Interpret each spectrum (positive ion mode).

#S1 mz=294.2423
67.0568 | 476; 79.0548 | 654 (C6H7+); 81.0703 | 999 (C6H9+); 83.0501 | 539 (C5H7O+); 91.0552 | 756 (C7H7+); 93.0707 | 810 (C7H9+); 95.0861 | 633 (C7H11+); 119.0860 | 438 (C9H11+); 121.1006 | 515 (C9H13+); 133.1001 | 408 (C10H13+); 165.0566 | 441; 205.1603 | 412; 221.1162 | 979; 277.2196 | 701
Call: Ion formula C18H32NO2+; adduct and structure open. Confidence 1.00. Elutes at 379 s.

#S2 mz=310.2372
57.0723 | 146; 81.0701 | 123 (C6H9+); 91.0548 | 103 (C7H7+); 95.0495 | 73 (C6H7O+); 95.0860 | 76 (C7H11+); 127.1107 | 116 (C8H15O+); 131.0851 | 114 (C10H11+); 149.0952 | 165 (C10H13O+); 179.1413 | 128; 191.1028 | 71; 247.2044 | 999 (C17H27O+); 275.2016 | 278 (C18H27O2+); 292.2316 | 73; 293.2142 | 192
Call: Ion formula C18H32NO3+; adduct and structure open. Confidence 1.00. Elutes at 379 s.

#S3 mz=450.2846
91.0535 | 120 (C7H7+); 105.0695 | 225 (C8H9+); 107.0495 | 209 (C7H7O+); 119.0846 | 141 (C9H11+); 121.0671 | 169; 133.0640 | 999 (C9H9O+); 135.0808 | 120 (C9H11O+); 147.0800 | 605 (C10H11O+); 163.0750 | 154 (C10H11O2+); 165.0883 | 108; 181.0865 | 380 (C10H13O3+); 223.1316 | 108 (C13H19O3+); 391.1994 | 84; 433.2610 | 176 (C25H37O6+)
Call: Ion C25H40NO6+, likely [M+NH4]+ of C25H36O6; structure open. Likely class: Benzene and substituted derivatives. Confidence 0.99. Elutes at 380 s.

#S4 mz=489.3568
107.0866 | 290 (C8H11+); 145.1012 | 391 (C11H13+); 187.1489 | 425 (C14H19+); 189.1632 | 582 (C14H21+); 201.1650 | 825 (C15H21+); 205.1591 | 282 (C14H21O+); 213.1634 | 465 (C16H21+); 389.3227 | 255 (C29H41+); 407.3272 | 885; 407.3483 | 458; 423.3253 | 266 (C29H43O2+); 425.3443 | 640 (C29H45O2+); 435.3272 | 603 (C30H43O2+); 453.3347 | 999 (C30H45O3+)
Call: Ion C30H49O5+, likely [M+H]+ of C30H48O5; structure open. Likely class: Prenol lipids. Confidence 0.94. Elutes at 380 s.

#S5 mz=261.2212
67.0541 | 656 (C5H7+); 77.0378 | 422 (C6H5+); 79.0535 | 285 (C6H7+); 93.0687 | 773 (C7H9+); 107.0839 | 497; 109.1001 | 335 (C8H13+); 119.0859 | 175 (C9H11+); 130.9726 | 367; 131.0890 | 367; 243.2101 | 999 (C18H27+)
Call: Ion formula C18H29O+; adduct and structure open. Confidence 0.99. Elutes at 380 s.

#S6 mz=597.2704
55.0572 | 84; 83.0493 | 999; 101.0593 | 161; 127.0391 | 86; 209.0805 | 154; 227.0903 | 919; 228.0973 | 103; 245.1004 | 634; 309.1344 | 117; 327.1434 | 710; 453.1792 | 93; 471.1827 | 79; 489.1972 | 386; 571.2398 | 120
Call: No confident match or formula. Elutes at 389 s.

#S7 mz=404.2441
80.0468 | 92; 91.0552 | 163 (C7H7+); 105.0682 | 183; 107.0484 | 774 (C7H7O+); 119.0877 | 187; 121.0650 | 198 (C8H9O+); 131.1044 | 137; 133.0639 | 462 (C9H9O+); 135.0793 | 239 (C9H11O+); 145.0641 | 289 (C10H9O+); 147.0799 | 999 (C10H11O+); 163.0744 | 920 (C10H11O2+); 181.0806 | 92; 237.1447 | 171
Call: Ion formula C23H34NO5+; adduct and structure open. Confidence 0.98. Elutes at 390 s.

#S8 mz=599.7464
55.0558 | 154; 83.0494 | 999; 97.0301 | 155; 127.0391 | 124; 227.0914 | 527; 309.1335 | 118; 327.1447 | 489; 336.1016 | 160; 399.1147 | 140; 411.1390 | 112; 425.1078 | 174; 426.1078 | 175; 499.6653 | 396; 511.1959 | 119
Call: Unknown. Elutes at 390 s.

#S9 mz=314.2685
57.0718 | 559; 71.0866 | 565 (C5H11+); 81.0702 | 999 (C6H9+); 93.0707 | 391 (C7H9+); 95.0846 | 566 (C7H11+); 107.0866 | 491 (C8H11+); 109.1014 | 388 (C8H13+); 135.1148 | 411; 141.1295 | 378; 155.1436 | 593 (C10H19O+); 243.2063 | 469; 251.2362 | 921 (C17H31O+); 261.2243 | 456; 279.2343 | 941
Call: Ion formula C18H36NO3+; adduct and structure open. Confidence 1.00. Elutes at 395 s.

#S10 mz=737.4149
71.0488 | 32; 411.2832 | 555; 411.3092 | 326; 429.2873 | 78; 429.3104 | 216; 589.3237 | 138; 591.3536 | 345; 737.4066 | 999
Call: Unknown. Elutes at 395 s.

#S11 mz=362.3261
57.0691 | 16 (C4H9+); 74.0590 | 24 (C3H8NO+); 86.0586 | 18; 88.0748 | 117 (C4H10NO+); 104.0696 | 34 (C4H10NO2+); 132.1018 | 27 (C6H14NO2+); 155.0719 | 28; 166.1068 | 29 (C6H16NO4+); 270.2809 | 272 (C17H36NO+); 314.2958 | 50; 314.3130 | 114; 344.3106 | 16; 345.1570 | 36; 362.3265 | 999 (C20H44NO4+ precursor)
Call: Ion formula C20H44NO4+; adduct and structure open. Confidence 0.99. Elutes at 399 s.

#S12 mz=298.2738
67.0559 | 627; 69.0702 | 650 (C5H9+); 81.0711 | 876; 83.0862 | 522 (C6H11+); 91.0549 | 367 (C7H7+); 93.0688 | 605 (C7H9+); 95.0854 | 999 (C7H11+); 107.0836 | 649; 109.0994 | 707; 123.1165 | 384 (C9H15+); 133.1010 | 461 (C10H13+); 245.2231 | 545; 263.2369 | 733 (C18H31O+); 282.0527 | 350
Call: Ion formula C18H36NO2+; adduct and structure open. Confidence 1.00. Elutes at 399 s.

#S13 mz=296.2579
57.0721 | 204; 67.0558 | 639; 79.0550 | 174 (C6H7+); 81.0705 | 791 (C6H9+); 85.0653 | 213 (C5H9O+); 93.0696 | 243 (C7H9+); 95.0862 | 890 (C7H11+); 109.1011 | 447 (C8H13+); 113.0966 | 220 (C7H13O+); 123.1173 | 168 (C9H15+); 161.1314 | 171 (C12H17+); 195.1755 | 159 (C13H23O+); 261.2203 | 186 (C18H29O+); 279.2323 | 999 (C18H31O2+)
Call: Ion formula C18H34NO2+; adduct and structure open. Confidence 0.99. Elutes at 405 s.

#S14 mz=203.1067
77.0384 | 355 (C6H5+); 91.0575 | 70; 93.0704 | 79 (C7H9+); 103.0527 | 131; 105.0694 | 385 (C8H9+); 115.0551 | 324 (C9H7+); 121.0621 | 111; 128.0617 | 207 (C10H8+•); 131.0488 | 534 (C9H7O+); 133.0978 | 128; 141.0729 | 66; 145.0635 | 452; 146.0729 | 465 (C10H10O+•); 161.0959 | 999 (C11H13O+)
Call: Ion formula C13H15O2+; adduct and structure open. Confidence 1.00. Elutes at 407 s.

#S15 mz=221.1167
77.0404 | 101; 91.0538 | 100 (C7H7+); 103.0544 | 115 (C8H7+); 105.0696 | 445 (C8H9+); 117.0692 | 93 (C9H9+); 121.0633 | 141; 128.0628 | 118 (C10H8+•); 131.0466 | 129; 133.0988 | 147; 137.0597 | 116 (C8H9O2+); 145.0644 | 182 (C10H9O+); 146.0718 | 180 (C10H10O+•); 161.0956 | 999 (C11H13O+); 221.1179 | 182 (C13H17O3+ precursor)
Call: Ion formula C13H17O3+; adduct and structure open. Confidence 1.00. Elutes at 407 s.

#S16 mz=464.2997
75.0454 | 88; 105.0695 | 149 (C8H9+); 107.0506 | 309; 119.0848 | 158 (C9H11+); 133.0642 | 999 (C9H9O+); 135.0800 | 191 (C9H11O+); 145.0653 | 239 (C10H9O+); 147.0788 | 811; 163.0757 | 99 (C10H11O2+); 165.0911 | 167 (C10H13O2+); 181.0842 | 557; 223.1336 | 195 (C13H19O3+); 411.2940 | 118; 447.2767 | 430 (C26H39O6+)
Call: Ion formula C26H42NO6+; adduct and structure open. Confidence 0.95. Elutes at 412 s.

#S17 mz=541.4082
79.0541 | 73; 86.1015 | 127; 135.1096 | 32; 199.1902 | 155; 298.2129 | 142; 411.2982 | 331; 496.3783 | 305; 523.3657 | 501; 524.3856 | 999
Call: Unknown. Elutes at 415 s.

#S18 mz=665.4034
175.1468 | 180 (C13H19+); 177.0537 | 721 (C10H9O3+); 187.1488 | 135 (C14H19+); 189.1620 | 153; 195.0656 | 327 (C10H11O4+); 201.1669 | 350; 213.1637 | 163 (C16H21+); 299.2083 | 150; 389.3233 | 316 (C22H45O5+); 407.3363 | 598 (C22H47O6+); 409.3005 | 199; 409.3184 | 175 (C21H45O7+); 435.3257 | 911 (C30H43O2+); 453.3376 | 999 (C30H45O3+)
Call: Ion C40H57O8+, likely [M+H]+ of C40H56O8; structure open. Likely class: Prenol lipids. Confidence 0.93. Elutes at 418 s.
Possible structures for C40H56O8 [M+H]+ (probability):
  3-O-trans-Feruloyleuscaphic acid, COc1cc(C=CC(=O)OC2C(O)CC3(C)C(CCC4(C)C3CC=C3C5C(C(=O)O)(CCC(C)C5(C)O)CCC34C)C2(C)C)ccc1O: 0.08
  COc1cc(C=CC(=O)OCC2(C)C(O)CCC3(C)C2CCC2(C)C3CC=C3C4C(C(=O)O)(CCC(C)C4(C)O)CCC32C)ccc1O: 0.04
  none of these: 0.88

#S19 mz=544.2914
137.0589 | 277 (C8H9O2+); 161.0586 | 296 (C10H9O2+); 199.0734 | 108; 231.0774 | 82; 259.0746 | 204 (C18H11O2+); 260.0816 | 98; 263.1055 | 90 (C18H15O2+); 276.0765 | 77; 277.0882 | 61; 291.1017 | 999 (C19H15O3+); 292.1090 | 69; 323.1270 | 847 (C20H19O4+); 393.1658 | 125; 425.1965 | 280 (C25H29O6+)
Call: Ion C30H42NO8+, likely [M+NH4]+ of C30H38O8; structure open. Likely class: 2-arylbenzofuran flavonoids. Confidence 0.99. Elutes at 422 s.
Possible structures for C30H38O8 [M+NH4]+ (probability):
  COc1cc(C2Oc3c(OC)cc(C=CCOC(=O)CC(C)C)cc3C2COC(=O)CC(C)C)ccc1O: 0.49
  none of these: 0.51

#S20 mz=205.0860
41.0482 | 30; 57.0729 | 118; 65.0398 | 251 (C5H5+); 79.0551 | 42 (C6H7+); 84.9601 | 87; 93.0361 | 181; 121.0295 | 326 (C7H5O2+); 149.0233 | 999 (C8H5O3+)
Call: Ion formula C12H13O3+; adduct and structure open. Likely class: Benzene and substituted derivatives. Confidence 1.00. Elutes at 423 s.

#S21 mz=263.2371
67.0545 | 905 (C5H7+); 77.0392 | 293 (C6H5+); 79.0549 | 348 (C6H7+); 81.0701 | 999 (C6H9+); 83.0841 | 325; 91.0539 | 489 (C7H7+); 93.0694 | 296 (C7H9+); 95.0837 | 878; 105.0687 | 305 (C8H9+); 109.1006 | 457 (C8H13+); 133.0984 | 215; 147.1181 | 374 (C11H15+); 245.2272 | 408 (C18H29+); 263.2333 | 423
Call: Ion formula C18H31O+; adduct and structure open. Likely class: Fatty Acyls. Possibly formed in the source. Confidence 1.00. Elutes at 426 s.

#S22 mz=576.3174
89.0595 | 94; 133.0869 | 90; 161.0600 | 416 (C10H9O2+); 163.0755 | 118 (C10H11O2+); 179.0709 | 181 (C10H11O3+); 193.0860 | 999 (C11H13O3+); 277.2129 | 95; 291.1031 | 304 (C19H15O3+); 323.1302 | 256; 393.1676 | 296; 425.1983 | 134; 447.2586 | 112 (C22H39O9+); 457.2223 | 78 (C26H33O7+); 559.3774 | 283
Call: Ion C31H46NO9+, likely [M+NH4]+ of C31H42O9; structure open. Confidence 0.97. Elutes at 430 s.
Possible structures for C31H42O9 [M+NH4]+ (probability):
  COc1cc(C(OC)C(COC(=O)CC(C)C)Oc2ccc(C=CCOC(=O)CC(C)C)cc2OC)ccc1O: 0.13
  none of these: 0.87

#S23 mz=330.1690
77.0404 | 100; 91.0547 | 427 (C7H7+); 105.0702 | 716; 107.0481 | 443 (C7H7O+); 115.0526 | 128; 121.0651 | 367 (C8H9O+); 131.0492 | 136; 133.0646 | 999 (C9H9O+); 145.0651 | 241 (C10H9O+); 147.0796 | 151 (C10H11O+); 159.0797 | 84 (C11H11O+); 163.0759 | 607 (C10H11O2+); 177.0944 | 204; 189.0902 | 92 (C12H13O2+)
Call: Formula C19H20O4, ion [M+NH4]+. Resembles 2,2`-{Methylenebis[(4,1-phenylene)oxymethylene]}bis(oxirane) (c1cc(OCC2CO2)ccc1Cc1ccc(OCC2CO2)cc1) but not peak for peak; possibly an isomer. Elutes at 433 s.

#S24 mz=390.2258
105.0697 | 310 (C8H9+); 107.0498 | 460 (C7H7O+); 119.0850 | 91 (C9H11+); 121.0641 | 300 (C8H9O+); 131.0508 | 155; 133.0648 | 999 (C9H9O+); 135.0784 | 132; 145.0637 | 155 (C10H9O+); 147.0814 | 354 (C10H11O+); 163.0749 | 417 (C10H11O2+); 173.0820 | 242 (C8H13O4+); 181.0869 | 271 (C10H13O3+); 189.0904 | 98 (C12H13O2+); 373.1931 | 350
Call: Ion formula C22H32NO5+; adduct and structure open. Confidence 0.99. Elutes at 433 s.

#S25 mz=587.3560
87.0432 | 216 (C4H7O2+); 121.0633 | 89; 163.0750 | 218 (C10H11O2+); 177.1268 | 999 (C12H17O+ (*Cc1cc(C)c(O)c(C(C)(C)C)c1)); 207.1030 | 695 (C12H15O3+); 213.1577 | 52; 263.1631 | 709 (C16H23O3+ (*CCOC(=O)CCc1cc(C)c(O)c(C(C)(C)C)c1)); 317.2050 | 192; 475.2259 | 313; 541.3198 | 84
Call: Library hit: Cc1cc(CCC(=O)OCCOCCOCCOC(=O)CCc2cc(C)c(O)c(C(C)(C)C)c2)cc(C(C)(C)C)c1O; C34H50O8; [M+H]+. Elutes at 437 s.

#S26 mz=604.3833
87.0447 | 137 (C4H7O2+); 121.0665 | 79; 163.0754 | 103 (C10H11O2+); 177.1273 | 565 (C12H17O+); 207.1030 | 702 (C12H15O3+); 219.1382 | 82 (C14H19O2+); 263.1644 | 999 (C16H23O3+); 475.2367 | 316; 531.2947 | 91 (C30H43O8+); 587.3695 | 49; 604.3846 | 622 (C34H54NO8+ precursor)
Call: Cc1cc(CCC(=O)OCCOCCOCCOC(=O)CCc2cc(C)c(O)c(C(C)(C)C)c2)cc(C(C)(C)C)c1O or a close isomer (C34H50O8, [M+NH4]+). Likely class: Benzene and substituted derivatives. Confidence 0.96. Elutes at 437 s.
Possible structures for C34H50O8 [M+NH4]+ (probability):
  Cc1cc(CCC(=O)OCCOCCOCCOC(=O)CCc2cc(C)c(O)c(C(C)(C)C)c2)cc(C(C)(C)C)c1O: 0.40
  Cc1cc(O)c(C(C)(C)C)cc1CCC(=O)OCCOCCOCCOC(=O)CCc1cc(C(C)(C)C)c(O)cc1C: 0.05
  none of these: 0.55

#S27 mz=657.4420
86.0973 | 43; 186.1497 | 66; 196.1330 | 406 (C11H18NO2+); 214.1436 | 248 (C11H20NO3+); 314.1954 | 93; 427.2788 | 88; 527.3298 | 183 (C27H47N2O8+); 640.4150 | 999 (C33H58N3O9+); 641.4178 | 31; 657.4413 | 238 (C33H61N4O9+ precursor)
Call: C33H57N3O9, seen as [M+NH4]+. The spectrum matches Enniatin B, CC(C)C1OC(=O)C(C(C)C)N(C)C(=O)C(C(C)C)OC(=O)C(C(C)C)N(C)C(=O)C(C(C)C)OC(=O)C(C(C)C)N(C)C1=O (MSI level 2). Belongs to Peptidomimetics. Elutes at 437 s.

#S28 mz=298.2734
55.0558 | 399; 67.0555 | 440; 69.0712 | 607; 81.0701 | 762 (C6H9+); 83.0860 | 663 (C6H11+); 91.0545 | 347 (C7H7+); 93.0708 | 378 (C7H9+); 95.0857 | 999 (C7H11+); 97.1010 | 460 (C7H13+); 109.1008 | 495 (C8H13+); 121.1015 | 307 (C9H13+); 133.1011 | 388 (C10H13+); 263.2349 | 410 (C18H31O+); 298.2737 | 377 (C18H36NO2+ precursor)
Call: Ion formula C18H36NO2+; adduct and structure open. Confidence 1.00. Elutes at 438 s.

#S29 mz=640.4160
86.0967 | 129 (C5H12N+); 168.1396 | 25 (C10H18NO+); 186.1489 | 111 (C10H20NO2+); 196.1335 | 752 (C11H18NO2+); 214.1434 | 513 (C11H20NO3+); 314.1964 | 232 (C16H28NO5+); 427.2799 | 131 (C22H39N2O6+); 527.3289 | 245 (C27H47N2O8+); 612.4181 | 33; 640.4183 | 999 (C33H58N3O9+ precursor)
Call: Enniatin B, C33H57N3O9, [M+H]+, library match (level 2). SMILES CC(C)C1OC(=O)C(C(C)C)N(C)C(=O)C(C(C)C)OC(=O)C(C(C)C)N(C)C(=O)C(C(C)C)OC(=O)C(C(C)C)N(C)C1=O Isomers are not excluded. (Organic acids and derivatives / Peptidomimetics) May be an in-source fragment of S27. Elutes at 438 s.

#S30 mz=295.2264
67.0556 | 575; 69.0709 | 419 (C5H9+); 79.0559 | 625; 81.0348 | 665; 81.0703 | 646 (C6H9+); 91.0545 | 510 (C7H7+); 93.0704 | 529 (C7H9+); 95.0497 | 488 (C6H7O+); 95.0854 | 287 (C7H11+); 105.0710 | 400 (C8H9+); 107.0854 | 294 (C8H11+); 119.0846 | 353 (C9H11+); 151.1132 | 557; 277.2160 | 999 (C18H29O2+)
Call: Ion formula C18H31O3+; adduct and structure open. Confidence 1.00. Elutes at 439 s.

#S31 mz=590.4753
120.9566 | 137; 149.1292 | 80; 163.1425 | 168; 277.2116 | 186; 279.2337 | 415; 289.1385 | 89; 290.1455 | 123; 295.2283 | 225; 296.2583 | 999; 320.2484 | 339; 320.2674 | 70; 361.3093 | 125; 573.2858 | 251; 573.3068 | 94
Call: Unassigned. Elutes at 440 s.

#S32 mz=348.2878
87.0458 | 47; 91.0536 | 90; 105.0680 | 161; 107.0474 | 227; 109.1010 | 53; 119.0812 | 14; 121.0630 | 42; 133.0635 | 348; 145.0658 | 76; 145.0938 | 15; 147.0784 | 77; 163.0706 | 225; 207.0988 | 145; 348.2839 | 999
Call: No confident match or formula. Elutes at 445 s.

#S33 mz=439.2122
121.0647 | 235 (C8H9O+); 133.0640 | 109 (C9H9O+); 149.0590 | 162 (C9H9O2+); 151.0386 | 262 (C8H7O3+); 151.0750 | 946 (C9H11O2+); 177.0528 | 168; 203.1074 | 320 (C13H15O2+); 205.1241 | 316; 219.0648 | 251 (C12H11O4+); 233.0806 | 708 (C13H13O4+); 297.0777 | 209 (C17H13O5+); 353.1315 | 100; 355.1636 | 92; 383.1491 | 999 (C22H23O6+)
Call: Ion C26H31O6+, likely [M+H]+ of C26H30O6; structure open. Confidence 0.97. Elutes at 445 s.

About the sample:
Source given for the study: unidentified soil organisms
MS platform: TripleTOF 5600
Method: positive mode, TripleTOF 5600
Material: soil
Dataset: Nitrogen deposition soil samples
MassIVE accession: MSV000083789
